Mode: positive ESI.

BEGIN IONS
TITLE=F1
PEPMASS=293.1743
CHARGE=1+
85.0649 15 C5H9O+
95.0854 4 C7H11+
97.1012 4 C7H13+
107.0856 4 C8H11+
109.1013 4 C8H13+
121.1012 5 C9H13+
133.1012 4 C10H13+
149.0962 7 C10H13O+
155.0701 3 C8H11O3+
209.1174 6 C12H17O3+ (loss of C5H8O)
215.1430 4 C15H19O+ (loss of C2H6O3)
229.1588 12 C16H21O+ (loss of CH2O2 + H2O)
233.1537 4 C15H21O2+ (loss of C2H4O2)
247.1691 10 C16H23O2+ (loss of CH2O2)
257.1536 14 C17H21O2+ (loss of 2 H2O)
275.1636 14 C17H23O3+ (loss of H2O)
275.2005 6
293.1730 100 C17H25O4+ precursor
END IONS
Composition C17H25O4+; not identified further. Eluted at 16.8 min.

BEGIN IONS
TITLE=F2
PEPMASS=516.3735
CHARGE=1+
59.0493 13 C3H7O+
89.0597 50 C4H9O2+
103.0753 5 C5H11O2+
117.0909 5 C6H13O2+
133.0859 100 C6H13O3+
191.1277 9 C9H19O4+
498.2366 22
END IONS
Likely formula C24H50O10 ([M+NH4]+, ion C24H54NO10+). Eluted at 16.5 min.

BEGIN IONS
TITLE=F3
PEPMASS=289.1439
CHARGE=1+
89.0597 100
90.9768 22
107.0856 12 C8H11+
120.9568 14
121.1013 15 C9H13+
133.0859 58
139.1116 14 C9H15O+
159.1169 15 C12H15+
183.1381 24
211.1484 12 C16H19+ (loss of CH2O4)
229.1586 23
231.1379 19 C15H19O2+ (loss of C2H2O2)
243.1378 12 C16H19O2+ (loss of CH2O2)
243.1745 23
271.0444 13
271.1688 44
271.2055 12
289.1411 84 C17H21O4+ precursor
END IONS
Composition C17H21O4+; not identified further. Eluted at 16.7 min.

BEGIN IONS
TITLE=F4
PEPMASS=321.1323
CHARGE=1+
195.0653 8 C10H11O4+
207.0652 100 C11H11O4+
275.1274 22 C16H19O4+ (loss of CH2O2)
285.1122 4 C17H17O4+ (loss of 2 H2O)
303.1226 8 C17H19O5+ (loss of H2O)
303.1573 4
303.1952 5
321.1308 17 C17H21O6+ precursor
END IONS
Formula C17H20O6, ion [M+H]+. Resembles mycophenolic acid (COc1c(C)c2c(c(O)c1CC=C(C)CCC(=O)O)C(=O)OC2) but not peak for peak; possibly an isomer. Eluted at 16.9 min.

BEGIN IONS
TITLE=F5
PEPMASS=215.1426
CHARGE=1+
74.0964 3
95.0491 5 C6H7O+
107.0855 2 C8H11+
119.0856 6 C9H11+ (loss of C6H8O)
145.1011 6 C11H13+ (loss of C4H6O)
155.0857 2 C12H11+ (loss of C3H8O)
157.1011 5 C12H13+ (loss of C3H6O)
159.0804 6 C11H11O+ (loss of C4H8)
159.1168 2 C12H15+ (loss of C3H4O)
169.1014 3 C13H13+ (loss of C2H6O)
171.1167 2 C13H15+ (loss of C2H4O)
173.0961 7 C12H13O+ (loss of C3H6)
173.1327 3 C13H17+ (loss of C2H2O)
182.1092 3 C14H14+•
187.1119 4 C13H15O+ (loss of C2H4)
187.1483 8 C14H19+ (loss of CO)
197.1326 17 C15H17+ (loss of H2O)
215.1429 100 C15H19O+ precursor
END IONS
Composition C15H19O+; not identified further. Eluted at 16.7 min.

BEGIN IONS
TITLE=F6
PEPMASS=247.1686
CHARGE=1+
59.0492 7 C3H7O+
119.0855 6 C9H11+
145.1010 7 C11H13+
147.1167 9 C11H15+
173.0961 62 C12H13O+ (loss of C4H10O)
173.1324 6 C13H17+ (loss of C3H6O2)
187.1115 9 C13H15O+ (loss of C3H8O)
187.1481 31 C14H19+ (loss of C2H4O2)
189.1274 11 C13H17O+ (loss of C3H6O)
201.1275 15 C14H17O+ (loss of C2H6O)
201.1640 7 C15H21+ (loss of CH2O2)
203.1426 9 C14H19O+ (loss of C2H4O)
204.1510 10 C14H20O+•
205.1226 11 C13H17O2+ (loss of C3H6)
205.1587 100 C14H21O+ (loss of C2H2O)
229.1224 12
229.1585 16 C16H21O+ (loss of H2O)
247.1689 90 C16H23O2+ precursor
END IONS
Composition C16H23O2+; not identified further. Eluted at 16.2 min.

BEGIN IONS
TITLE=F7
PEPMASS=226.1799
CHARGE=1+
81.0699 23 C6H9+
83.0855 24 C6H11+
93.0698 6 C7H9+
95.0855 18 C7H11+
97.1012 13 C7H13+
100.0757 6 C5H10NO+
107.0855 13 C8H11+
111.0803 7 C7H11O+
114.0912 6 C6H12NO+
121.1012 12 C9H13+
124.1122 6 C8H14N+
163.1480 44 C12H19+ (loss of CH5NO2)
173.1325 11 C13H17+ (loss of 2 H2O + NH3)
180.1747 78 C12H22N+ (loss of CH2O2)
181.1587 15 C12H21O+ (loss of CH3NO)
198.1852 16 C12H24NO+ (loss of CO)
208.1693 6 C13H22NO+ (loss of H2O)
226.1800 100 C13H24NO2+ precursor
END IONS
Composition C13H24NO2+; not identified further. Eluted at 17.0 min.

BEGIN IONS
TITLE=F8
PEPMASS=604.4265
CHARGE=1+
59.0493 13 C3H7O+
87.0441 9 C4H7O2+
89.0597 100 C4H9O2+
117.0911 5 C6H13O2+
133.0859 95 C6H13O3+
177.1123 7 C8H17O4+
END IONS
Likely formula C28H58O12 ([M+NH4]+, ion C28H62NO12+). Class: Organooxygen compounds. Eluted at 16.7 min.
Possible structures for C28H58O12 [M+NH4]+ (probability): CC(CO)OCC(C)OCC(C)OCC(C)OCC(C)OCC(C)OCCOCCOCCOCCOCCO (in silico), p=0.09 | CC(O)COC(C)COC(C)COC(C)COC(C)COC(C)COCCOCCOCCOCCOCCO (in silico), p=0.04 | other, p=0.87

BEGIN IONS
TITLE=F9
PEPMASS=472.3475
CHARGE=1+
59.0493 19 C3H7O+
74.0965 6
87.0442 5 C4H7O2+
89.0597 100 C4H9O2+
117.0910 7 C6H13O2+
147.1016 29 C7H15O3+
205.1436 4 C10H21O4+
END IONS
Likely formula C22H46O9 ([M+NH4]+, ion C22H50NO9+). Eluted at 16.4 min.

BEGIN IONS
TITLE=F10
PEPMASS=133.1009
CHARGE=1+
50.0464 3
91.0544 11 C7H7+ (loss of C3H6)
93.0699 3 C7H9+ (loss of C3H4)
105.0034 4
105.0700 38 C8H9+ (loss of C2H4)
115.0544 3
118.0779 3
118.9675 3
119.0190 7
125.0501 2
125.0559 2
131.0856 5
133.1012 100 C10H13+ precursor
END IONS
Composition C10H13+; not identified further. Eluted at 17.2 min.

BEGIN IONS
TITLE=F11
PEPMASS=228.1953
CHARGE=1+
67.0543 18 C5H7+
69.0699 20 C5H9+
81.0699 37 C6H9+
83.0855 50 C6H11+
93.0699 12 C7H9+
95.0856 100 C7H11+
97.1012 40 C7H13+
109.1012 72 C8H13+
111.0805 15 C7H11O+
119.0855 18 C9H11+
133.1012 21 C10H13+ (loss of C3H13NO2)
137.0962 13
147.1166 16 C11H15+ (loss of C2H11NO2)
151.1481 15 C11H19+ (loss of C2H7NO2)
175.1481 83 C13H19+ (loss of 2 H2O + NH3)
193.1589 36 C13H21O+ (loss of H2O + NH3)
196.0639 54
228.1958 10 C13H26NO2+ precursor
END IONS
Composition C13H26NO2+; not identified further. Eluted at 17.0 min.

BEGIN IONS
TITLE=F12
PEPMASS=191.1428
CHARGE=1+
93.0699 4 C7H9+ (loss of C6H10O)
95.0856 4 C7H11+ (loss of C6H8O)
107.0855 5 C8H11+ (loss of C5H8O)
121.1010 4 C9H13+ (loss of C4H6O)
131.0856 11 C10H11+ (loss of C3H8O)
133.1012 6 C10H13+ (loss of C3H6O)
135.0804 6 C9H11O+ (loss of C4H8)
135.1169 5 C10H15+ (loss of C3H4O)
145.1011 9 C11H13+ (loss of C2H6O)
147.1171 4 C11H15+ (loss of C2H4O)
149.0963 5 C10H13O+ (loss of C3H6)
149.1323 4 C11H17+ (loss of C2H2O)
161.1324 5 C12H17+ (loss of CH2O)
163.1116 3 C11H15O+ (loss of C2H4)
163.1481 3 C12H19+ (loss of CO)
173.0959 6
173.1325 36 C13H17+ (loss of H2O)
191.1430 100 C13H19O+ precursor
END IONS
Composition C13H19O+; not identified further. Eluted at 16.4 min.

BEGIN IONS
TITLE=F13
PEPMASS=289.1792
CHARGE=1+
81.0699 6 C6H9+
83.0856 5 C6H11+
89.0598 9
99.0440 8 C5H7O2+
106.0652 9
139.1119 6 C9H15O+
173.0961 5 C12H13O+
183.1380 16 C11H19O2+
191.1068 5 C12H15O2+ (loss of C6H10O)
203.0702 5 C12H11O3+ (loss of C6H14)
204.0738 11
211.1483 6 C16H19+ (loss of C2H6O3)
229.1585 20 C16H21O+ (loss of C2H4O2)
231.1375 6 C15H19O2+ (loss of C3H6O)
233.1171 44 C14H17O3+ (loss of C4H8)
243.1742 12 C17H23O+ (loss of CH2O2)
271.1688 48 C18H23O2+ (loss of H2O)
289.1792 100 C18H25O3+ precursor
END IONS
Composition C18H25O3+; not identified further. Eluted at 16.4 min.

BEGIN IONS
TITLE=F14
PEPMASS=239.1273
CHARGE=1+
59.0493 87 C3H7O+
83.0856 35 C6H11+
89.0597 100 C4H9O2+
95.0854 51 C7H11+
105.0334 75 C7H5O+
123.0804 31 C8H11O+
133.0858 35 C6H13O3+
137.0963 39 C9H13O+
161.0596 36 C10H9O2+ (loss of C3H10O2)
163.0752 69 C10H11O2+ (loss of C3H8O2)
179.1066 82 C11H15O2+ (loss of C2H4O2)
179.1432 32
193.1590 35
197.1325 37
221.1171 65 C13H17O3+ (loss of H2O)
221.1539 70
225.0425 39
239.1269 78 C13H19O4+ precursor
END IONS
Likely formula C13H18O4 ([M+H]+, ion C13H19O4+). Eluted at 16.4 min.

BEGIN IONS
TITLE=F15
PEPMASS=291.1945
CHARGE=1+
93.0699 6 C7H9+
95.0855 8 C7H11+
107.0855 6 C8H11+
111.0804 53 C7H11O+
123.0804 8 C8H11O+
135.1169 6 C10H15+
149.0959 6 C10H13O+
151.0754 100 C9H11O2+
163.1116 6 C11H15O+
179.1069 9 C11H15O2+
189.1274 39 C13H17O+
197.1173 18 C11H17O3+ (loss of C7H10)
207.1379 93 C13H19O2+ (loss of C5H8O)
217.1221 8 C14H17O2+ (loss of C4H10O)
255.1736 6 C18H23O+ (loss of 2 H2O)
273.1483 9
273.1847 17 C18H25O2+ (loss of H2O)
291.1944 60 C18H27O3+ precursor
END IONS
Composition C18H27O3+; not identified further. Eluted at 17.2 min.

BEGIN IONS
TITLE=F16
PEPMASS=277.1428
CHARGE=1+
93.0700 8 C7H9+
139.0753 8 C8H11O2+
151.0755 9 C9H11O2+
165.0911 21 C10H13O2+
177.0910 6 C11H13O2+
189.0910 16 C12H13O2+ (loss of C4H8O2)
189.1275 7 C13H17O+ (loss of C3H4O3)
203.1068 15 C13H15O2+ (loss of C3H6O2)
203.1429 6 C14H19O+ (loss of C2H2O3)
213.1273 15 C15H17O+ (loss of CH2O2 + H2O)
215.1063 18 C14H15O2+ (loss of C2H6O2)
217.1222 22 C14H17O2+ (loss of C2H4O2)
226.0988 6
231.1378 100 C15H19O2+ (loss of CH2O2)
241.1221 42 C16H17O2+ (loss of 2 H2O)
259.1326 74 C16H19O3+ (loss of H2O)
259.1686 6
277.1417 31 C16H21O4+ precursor
END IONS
Composition C16H21O4+; not identified further. Eluted at 16.9 min.

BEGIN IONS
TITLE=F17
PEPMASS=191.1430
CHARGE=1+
93.0699 2 C7H9+ (loss of C6H10O)
107.0855 5 C8H11+ (loss of C5H8O)
121.0648 2 C8H9O+ (loss of C5H10)
121.1012 3 C9H13+ (loss of C4H6O)
131.0854 6 C10H11+ (loss of C3H8O)
133.1011 4 C10H13+ (loss of C3H6O)
135.0803 3 C9H11O+ (loss of C4H8)
135.1168 3 C10H15+ (loss of C3H4O)
145.1012 5 C11H13+ (loss of C2H6O)
147.1167 5 C11H15+ (loss of C2H4O)
149.0960 3 C10H13O+ (loss of C3H6)
149.1325 3 C11H17+ (loss of C2H2O)
159.1167 2 C12H15+ (loss of CH4O)
161.1326 3 C12H17+ (loss of CH2O)
163.1116 2 C11H15O+ (loss of C2H4)
173.0961 4
173.1324 11 C13H17+ (loss of H2O)
191.1430 100 C13H19O+ precursor
END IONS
Composition C13H19O+; not identified further. Eluted at 17.2 min.

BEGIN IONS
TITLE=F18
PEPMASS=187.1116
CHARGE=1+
69.0336 11 C4H5O+
81.0698 8 C6H9+
88.0216 4
91.0543 10 C7H7+ (loss of C6H8O)
105.0337 3 C7H5O+ (loss of C6H10)
109.0649 20 C7H9O+ (loss of C6H6)
109.1012 7
129.0698 3 C10H9+ (loss of C3H6O)
131.0493 8 C9H7O+ (loss of C4H8)
131.0854 6 C10H11+ (loss of C3H4O)
140.9400 3
143.0857 3 C11H11+ (loss of C2H4O)
145.1012 20 C11H13+ (loss of C2H2O)
159.0699 3
159.0805 3 C11H11O+ (loss of C2H4)
159.1171 10 C12H15+ (loss of CO)
169.1015 5 C13H13+ (loss of H2O)
187.1118 100 C13H15O+ precursor
END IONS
Composition C13H15O+; not identified further. Eluted at 16.8 min.

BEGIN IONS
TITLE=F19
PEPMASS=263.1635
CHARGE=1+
81.0699 2 C6H9+
107.0855 2 C8H11+
119.0855 4 C9H11+
133.1011 3 C10H13+
135.0804 3 C9H11O+
147.0804 10 C10H11O+
157.1012 2 C12H13+
159.1168 5 C12H15+
161.0960 8 C11H13O+
175.1479 2 C13H19+ (loss of C3H4O3)
179.1067 2 C11H15O2+ (loss of C5H8O)
185.1324 4 C14H17+ (loss of C2H6O3)
189.0909 7 C12H13O2+ (loss of C4H10O)
203.1430 12 C14H19O+ (loss of C2H4O2)
207.1015 11 C12H15O3+ (loss of C4H8)
227.1428 2 C16H19O+ (loss of 2 H2O)
245.1533 9 C16H21O2+ (loss of H2O)
263.1637 100 C16H23O3+ precursor
END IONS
Composition C16H23O3+; not identified further. Eluted at 16.3 min.

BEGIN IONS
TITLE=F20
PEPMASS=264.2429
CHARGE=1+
60.0558 17
69.0699 14 C5H9+
128.1183 27 C6H14N3+
196.1809 51 C11H22N3+ (loss of C5H8)
264.2431 100 C16H30N3+ precursor
END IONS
Likely formula C16H29N3 ([M+H]+, ion C16H30N3+). Eluted at 16.5 min.
Possible structures for C16H29N3 [M+H]+ (probability): 1,2,3-tris(3-methylbut-2-enyl)guanidine, CC(C)=CCN=C(NCC=C(C)C)NCC=C(C)C, p=0.15 | CC(C)=CCNC(=N)N(CC=C(C)C)CC=C(C)C (in silico), p=0.04 | other, p=0.81

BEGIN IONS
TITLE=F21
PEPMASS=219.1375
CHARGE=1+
94.0652 10
95.0493 3 C6H7O+
99.0440 7 C5H7O2+
107.0855 4 C8H11+
121.1011 44 C9H13+ (loss of C5H6O2)
125.0597 5 C7H9O2+ (loss of C7H10)
133.1013 3 C10H13+ (loss of C4H6O2)
135.1167 8 C10H15+ (loss of C4H4O2)
137.0708 7
141.0004 4
145.1012 5 C11H13+ (loss of C3H6O2)
159.1169 12 C12H15+ (loss of C2H4O2)
161.1325 6 C12H17+ (loss of C2H2O2)
173.1325 6 C13H17+ (loss of CH2O2)
177.1276 4 C12H17O+ (loss of C2H2O)
201.1276 8 C14H17O+ (loss of H2O)
201.1638 8
219.1381 100 C14H19O2+ precursor
END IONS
Composition C14H19O2+; not identified further. Eluted at 17.2 min.

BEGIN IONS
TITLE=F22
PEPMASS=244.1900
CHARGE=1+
83.0854 5 C6H11+
89.0597 8
95.0853 4 C7H11+
121.0647 10 C8H9O+
163.1480 13 C12H19+ (loss of CH7NO3)
165.0912 6
180.1747 24 C12H22N+ (loss of CH2O2 + H2O)
181.1585 7 C12H21O+ (loss of CH5NO2)
184.1156 17
198.1852 8 C12H24NO+ (loss of CH2O2)
226.1259 18
226.1800 100 C13H24NO2+ (loss of H2O)
END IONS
Likely formula C13H25NO3 ([M+H]+, ion C13H26NO3+). Eluted at 17.0 min.

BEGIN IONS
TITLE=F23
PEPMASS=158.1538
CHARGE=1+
57.0701 3 C4H9+
58.0653 2 C3H8N+
84.9597 3
95.0491 1
102.0914 15 C5H12NO+ (loss of C4H8)
102.9703 1
113.0595 1
116.1069 1 C6H14NO+ (loss of C3H6)
128.0706 2
141.0006 1
158.1540 100 C9H20NO+ precursor
END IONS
Likely formula C9H19NO ([M+H]+, ion C9H20NO+). Eluted at 16.8 min.

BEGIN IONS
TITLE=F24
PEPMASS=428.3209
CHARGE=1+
59.0493 91 C3H7O+
89.0598 6 C4H9O2+
101.0598 6 C5H9O2+
103.0753 100 C5H11O2+
117.0910 14 C6H13O2+
161.1172 25 C8H17O3+
428.3232 69 C20H46NO8+ precursor
END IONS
Likely formula C20H42O8 ([M+NH4]+, ion C20H46NO8+). Class: Organooxygen compounds. Eluted at 16.2 min.
Possible structures for C20H42O8 [M+NH4]+ (probability): CC(O)COC(C)COC(C)COC(C)COC(C)COC(C)COCCO (in silico), p=0.13 | CC(CO)OCC(C)OCC(C)OCC(C)OCC(C)OCC(C)OCCO (in silico), p=0.04 | other, p=0.83

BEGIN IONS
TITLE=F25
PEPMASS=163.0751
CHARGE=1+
105.0335 100 C7H5O+ (loss of C3H6O)
107.0492 6 C7H7O+ (loss of C3H4O)
107.0855 6 C8H11+ (loss of C2O2)
121.0648 6 C8H9O+ (loss of C2H2O)
121.1012 5
133.0284 6 C8H5O2+ (loss of C2H6)
135.0439 5 C8H7O2+ (loss of C2H4)
145.1014 5
163.0753 74 C10H11O2+ precursor
END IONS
Composition C10H11O2+; not identified further. Eluted at 16.3 min.

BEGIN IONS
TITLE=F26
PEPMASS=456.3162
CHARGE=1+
59.0493 58 C3H7O+
89.0598 8 C4H9O2+
103.0754 18 C5H11O2+
117.0910 12 C6H13O2+
131.0703 100 C6H11O3+
END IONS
Likely formula C21H42O9 ([M+NH4]+, ion C21H46NO9+). Eluted at 16.8 min.
Possible structures for C21H42O9 [M+NH4]+ (probability): CC(O)COC(C)COC(C)COC(C)COC(C)COC(C)COC(C)C(=O)O (in silico), p=0.15 | CC(O)COC(C)COC(C)COC(C)COC(C)COC(C)COCCC(=O)O, p=0.05 | other, p=0.80

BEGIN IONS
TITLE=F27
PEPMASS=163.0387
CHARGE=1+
81.0699 2
105.0335 57 C7H5O+ (loss of C2H2O2)
107.0855 5
121.0649 3
121.1012 3
133.0283 5 C8H5O2+ (loss of CH2O)
135.0440 3 C8H7O2+ (loss of CO)
135.0804 2
145.1010 2
163.0390 100 C9H7O3+ precursor
END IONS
Composition C9H7O3+; not identified further. Eluted at 16.5 min.

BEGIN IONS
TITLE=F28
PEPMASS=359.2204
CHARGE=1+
109.1012 100 C8H13+
127.1117 4 C8H15O+
133.1012 6 C10H13+
161.0961 11 C11H13O+
189.0909 13 C12H13O2+
341.2110 5 C22H29O3+ (loss of H2O)
359.2191 32 C22H31O4+ precursor
END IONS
Composition C22H31O4+; not identified further. Eluted at 17.0 min.

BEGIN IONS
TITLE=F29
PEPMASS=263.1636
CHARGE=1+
107.0855 4 C8H11+
119.0854 4 C9H11+
121.1013 4 C9H13+
133.1013 4 C10H13+
147.0804 6 C10H11O+
159.1168 5 C12H15+
161.0959 7 C11H13O+
179.1066 4 C11H15O2+ (loss of C5H8O)
185.1326 4 C14H17+ (loss of C2H6O3)
189.0912 9 C12H13O2+ (loss of C4H10O)
203.1067 4 C13H15O2+ (loss of C3H8O)
203.1431 14 C14H19O+ (loss of C2H4O2)
207.1014 12 C12H15O3+ (loss of C4H8)
217.1590 6 C15H21O+ (loss of CH2O2)
221.1535 6 C14H21O2+ (loss of C2H2O)
231.1019 6
245.1534 12 C16H21O2+ (loss of H2O)
263.1637 100 C16H23O3+ precursor
END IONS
Composition C16H23O3+; not identified further. Eluted at 16.7 min.

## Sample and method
Instrument: Q Exactive HF
Study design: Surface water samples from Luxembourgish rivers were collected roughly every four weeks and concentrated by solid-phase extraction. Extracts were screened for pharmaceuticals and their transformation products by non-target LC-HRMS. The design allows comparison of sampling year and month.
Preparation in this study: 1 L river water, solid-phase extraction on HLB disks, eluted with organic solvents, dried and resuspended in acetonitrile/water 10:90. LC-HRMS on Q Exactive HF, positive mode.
Material: river surface water
Method: LC-HRMS Q Exactive HF, positive mode
Setting: river, Luxembourg monitoring
Extract: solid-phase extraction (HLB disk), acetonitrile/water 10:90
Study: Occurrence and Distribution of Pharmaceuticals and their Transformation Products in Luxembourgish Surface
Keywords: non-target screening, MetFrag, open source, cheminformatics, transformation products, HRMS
